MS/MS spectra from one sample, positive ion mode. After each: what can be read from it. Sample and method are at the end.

dict(SpectrumId=1, PrecursorMz=788.6126, PrecursorCharge="1+", masses=[55.0143, 86.9269, 109.0711, 169.1608, 184.0748, 185.0759, 189.1363, 225.8717, 232.0799, 245.1406, 248.2033, 335.1786, 354.2837, 376.0123, 376.0894, 397.2338, 402.2494, 405.2810, 409.8800, 461.1693, 465.1307, 515.0482, 526.3744, 599.9629, 605.5428, 752.6201, 784.4817, 788.6061], heights=[103, 84, 89, 84, 1000, 78, 79, 79, 92, 78, 75, 106, 84, 88, 82, 91, 81, 85, 119, 86, 76, 100, 79, 79, 98, 81, 79, 164], ann=["", "", "", "", "C12H10NO+", "", "", "", "", "", "", "", "", "", "", "C18H38O7P+", "", "", "", "", "", "", "", "", "", "", "", ""])
Assignment: PC 36:1, C44H86NO8P, [M+H]+; phosphatidylcholine by its class-specific fragments. Eluted at 8.1 min.

dict(SpectrumId=2, PrecursorMz=600.2651, PrecursorCharge="1+", masses=[123.0507, 159.0900, 161.0705, 181.0533, 193.1772, 219.1011, 221.1241, 224.0661, 233.1241, 243.0642, 249.1138, 250.1165, 251.1253, 252.1353, 267.1227, 267.1617, 275.0987, 278.1088, 284.9007, 297.1567, 321.1232, 322.2534, 323.9363, 325.1577, 339.1464, 352.2008, 357.1911, 371.2267], heights=[62, 75, 66, 104, 65, 108, 64, 62, 85, 65, 1000, 479, 132, 86, 67, 96, 61, 70, 81, 81, 71, 62, 66, 83, 83, 72, 64, 62], ann=["", "", "", "", "", "C13H15O3+", "", "", "", "C14H11O4+", "C17H15NO+•", "", "", "", "C14H19O5+", "", "", "", "", "", "", "C23H32N+", "", "C24H21O+", "", "", "C18H29O7+", "C16H35O9+"])
Assignment: Composition C28H42NO13+; not identified further. Likely class: Lignan glycosides. Eluted at 3.6 min.

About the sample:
Organism or sample type: Mus musculus
Acquired on: maXis
This injection: blank or medium control
Study design: Untargeted metabolomics of duodenum tissue from germ-free and specific-pathogen-free mice to see how the gut microbiota shapes the small-intestine metabolome, including bile acids. Several animals per group, with QC mixes and blanks.
Sample metadata: extract: methanol-water (7:3); method: C18 reverse phase, ESI positive, maXis impact HD; material: duodenum tissue
Project: GF vs. SPF Mouse Duodenum
